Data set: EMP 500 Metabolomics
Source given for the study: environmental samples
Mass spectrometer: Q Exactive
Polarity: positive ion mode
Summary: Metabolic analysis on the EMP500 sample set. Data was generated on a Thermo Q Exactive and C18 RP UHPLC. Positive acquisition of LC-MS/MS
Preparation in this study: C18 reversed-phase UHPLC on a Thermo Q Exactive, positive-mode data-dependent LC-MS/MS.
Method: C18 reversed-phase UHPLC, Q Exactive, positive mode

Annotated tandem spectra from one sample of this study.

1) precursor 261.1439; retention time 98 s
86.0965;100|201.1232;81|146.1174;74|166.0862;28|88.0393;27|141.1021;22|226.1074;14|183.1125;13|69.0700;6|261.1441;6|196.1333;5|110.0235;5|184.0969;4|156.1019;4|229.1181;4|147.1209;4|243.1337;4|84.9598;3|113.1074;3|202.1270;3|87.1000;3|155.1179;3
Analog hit: aspartylleucine | CC(C)CC(NC(=O)C(N)CC(=O)O)C(=O)O | [M+H]+ | delta +14.0157 | +CH2. That gives C11H20N2O5 ([M+H]+). Likely change: one more CH2 (methylated form or homolog). The scaffold is a hypothesis.
Assigned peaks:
- m/z 69.0700 C5H9+
- m/z 86.0965 C5H12N+
- m/z 88.0393 C3H6NO2+
- m/z 110.0235 C5H4NO2+
- m/z 113.1074 C6H13N2+
- m/z 141.1021 C7H13N2O+
- m/z 146.1174 C7H16NO2+
- m/z 155.1179 C8H15N2O+
- m/z 156.1019 C8H14NO2+
- m/z 166.0862 C9H12NO2+ (loss of C2H9NO3)
- m/z 183.1125 C9H15N2O2+ (loss of C2H6O3)
- m/z 184.0969 C9H14NO3+ (loss of C2H7NO2)
- m/z 201.1232 C9H17N2O3+ (loss of C2H4O2)
- m/z 226.1074 C11H16NO4+ (loss of H2O + NH3)
- m/z 229.1181 C10H17N2O4+ (loss of CH4O)
- m/z 243.1337 C11H19N2O4+ (loss of H2O)
- m/z 261.1441 C11H21N2O5+ (precursor)

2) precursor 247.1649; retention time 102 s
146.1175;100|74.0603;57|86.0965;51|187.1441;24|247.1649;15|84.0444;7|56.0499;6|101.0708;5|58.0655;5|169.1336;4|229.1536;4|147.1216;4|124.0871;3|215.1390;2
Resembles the [M+H]+ spectrum of Thr-Ile (CCC(C)C(NC(=O)C(N)C(C)O)C(=O)O, m/z 233.1496); the precursor differs by +CH2. Formula C11H22N2O4, [M+H]+. Probably one more CH2 (methylated form or homolog); the site is not known. The scaffold is a hypothesis.
Assigned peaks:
- m/z 56.0499 C3H6N+
- m/z 58.0655 C3H8N+
- m/z 74.0603 C3H8NO+
- m/z 84.0444 C4H6NO+
- m/z 86.0965 C5H12N+
- m/z 101.0708 C4H9N2O+
- m/z 146.1175 C7H16NO2+
- m/z 169.1336 C9H17N2O+ (loss of C2H6O3)
- m/z 187.1441 C9H19N2O2+ (loss of C2H4O2)
- m/z 215.1390 C10H19N2O3+ (loss of CH4O)
- m/z 229.1536 C11H21N2O3+ (loss of H2O)
- m/z 247.1649 C11H23N2O4+ (precursor)

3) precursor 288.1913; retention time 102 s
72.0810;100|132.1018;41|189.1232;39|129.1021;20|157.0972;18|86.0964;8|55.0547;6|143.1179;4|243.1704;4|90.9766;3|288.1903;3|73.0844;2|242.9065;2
C13H26N3O4+; most likely C13H25N3O4 as [M+H]+. No structure assigned. Confidence 0.99.
Possible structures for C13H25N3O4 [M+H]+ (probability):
- Val-Gly-Ile, CCC(C)C(NC(=O)CNC(=O)C(N)C(C)C)C(=O)O (0.36)
- Val-Gly-Leu, CC(C)CC(NC(=O)CNC(=O)C(N)C(C)C)C(=O)O (0.09)
- none of these (0.55)
Assigned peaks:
- m/z 55.0547 C4H7+
- m/z 72.0810 C4H10N+
- m/z 86.0964 C5H12N+
- m/z 129.1021 C6H13N2O+
- m/z 132.1018 C6H14NO2+
- m/z 143.1179 C7H15N2O+
- m/z 157.0972 C7H13N2O2+
- m/z 189.1232 C8H17N2O3+ (loss of C5H9NO)
- m/z 288.1903 C13H26N3O4+ (precursor)

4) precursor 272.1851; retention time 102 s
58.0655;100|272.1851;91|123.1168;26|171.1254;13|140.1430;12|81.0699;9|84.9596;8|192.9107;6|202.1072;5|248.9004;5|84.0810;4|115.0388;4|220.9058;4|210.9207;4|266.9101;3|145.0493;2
C14H26NO4+; most likely C14H25NO4 as [M+H]+. No structure assigned. Class: Fatty Acyls. Confidence 0.94.
Possible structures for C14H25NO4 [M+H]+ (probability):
- COC(=O)CCC(=O)OC1CC(C)(C)NC(C)(C)C1 (0.25)
- CC1(C)CC(OC(=O)CCCC(=O)O)CC(C)(C)N1 (0.23)
- CC(CC(=O)OC1CC(C)(C)NC(C)(C)C1)C(=O)O (0.04)
- none of these (0.48)
Assigned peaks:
- m/z 58.0655 C3H8N+
- m/z 81.0699 C6H9+
- m/z 84.0810 C5H10N+
- m/z 115.0388 C5H7O3+
- m/z 123.1168 C9H15+
- m/z 140.1430 C9H18N+
- m/z 202.1072 C9H16NO4+ (loss of C5H10)
- m/z 272.1851 C14H26NO4+ (precursor)

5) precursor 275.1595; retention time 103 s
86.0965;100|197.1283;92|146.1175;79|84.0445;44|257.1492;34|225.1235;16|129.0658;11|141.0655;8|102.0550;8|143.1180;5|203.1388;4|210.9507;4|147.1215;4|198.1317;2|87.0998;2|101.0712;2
C12H23N2O5+; most likely C12H22N2O5 as [M+H]+. No structure assigned. Confidence 0.98.
Possible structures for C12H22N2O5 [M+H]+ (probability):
- COC(=O)C(CC(C)C)NC(=O)C(N)CCC(=O)O (in silico) (0.18)
- none of these (0.82)
Assigned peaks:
- m/z 84.0445 C4H6NO+
- m/z 86.0965 C5H12N+
- m/z 102.0550 C4H8NO2+
- m/z 129.0658 C5H9N2O2+
- m/z 141.0655 C6H9N2O2+
- m/z 143.1180 C7H15N2O+
- m/z 146.1175 C7H16NO2+
- m/z 197.1283 C10H17N2O2+ (loss of C2H6O3)
- m/z 225.1235 C11H17N2O3+ (loss of CH6O2)
- m/z 257.1492 C12H21N2O4+ (loss of H2O)

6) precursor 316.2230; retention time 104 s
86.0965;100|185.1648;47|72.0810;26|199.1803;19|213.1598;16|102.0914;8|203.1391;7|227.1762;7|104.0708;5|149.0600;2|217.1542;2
C15H30N3O4+; most likely C15H29N3O4 as [M+H]+. No structure assigned. Class: Polypeptides. Confidence 0.97.
Assigned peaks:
- m/z 72.0810 C4H10N+
- m/z 86.0965 C5H12N+
- m/z 102.0914 C5H12NO+
- m/z 104.0708 C4H10NO2+
- m/z 185.1648 C10H21N2O+
- m/z 199.1803 C11H23N2O+
- m/z 203.1391 C9H19N2O3+
- m/z 213.1598 C11H21N2O2+
- m/z 227.1762 C12H23N2O2+ (loss of C3H7NO2)

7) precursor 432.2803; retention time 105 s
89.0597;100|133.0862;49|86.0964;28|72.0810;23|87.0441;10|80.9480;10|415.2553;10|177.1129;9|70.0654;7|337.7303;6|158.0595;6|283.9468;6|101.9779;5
Composition C18H42NO10+; not identified further. Confidence 1.00.
Assigned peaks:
- m/z 87.0441 C4H7O2+
- m/z 89.0597 C4H9O2+
- m/z 133.0862 C6H13O3+
- m/z 158.0595 C10H8NO+
- m/z 177.1129 C8H17O4+
- m/z 415.2553 C18H39O10+ (loss of NH3)

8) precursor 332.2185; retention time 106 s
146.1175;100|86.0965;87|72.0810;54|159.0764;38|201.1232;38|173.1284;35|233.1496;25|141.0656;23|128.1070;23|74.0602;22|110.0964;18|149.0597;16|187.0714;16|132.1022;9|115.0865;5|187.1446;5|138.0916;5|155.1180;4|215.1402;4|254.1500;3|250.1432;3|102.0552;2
C15H30N3O5+; most likely C15H29N3O5 as [M+H]+. No structure assigned. Confidence 0.97.
Assigned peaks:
- m/z 72.0810 C4H10N+
- m/z 74.0602 C3H8NO+
- m/z 86.0965 C5H12N+
- m/z 110.0964 C7H12N+
- m/z 115.0865 C5H11N2O+
- m/z 128.1070 C7H14NO+
- m/z 132.1022 C6H14NO2+
- m/z 138.0916 C8H12NO+
- m/z 141.0656 C6H9N2O2+
- m/z 146.1175 C7H16NO2+
- m/z 149.0597 C9H9O2+
- m/z 155.1180 C8H15N2O+
- m/z 159.0764 C6H11N2O3+
- m/z 173.1284 C8H17N2O2+
- m/z 187.0714 C7H11N2O4+
- m/z 187.1446 C9H19N2O2+
- m/z 201.1232 C9H17N2O3+
- m/z 233.1496 C10H21N2O4+ (loss of C5H9NO)
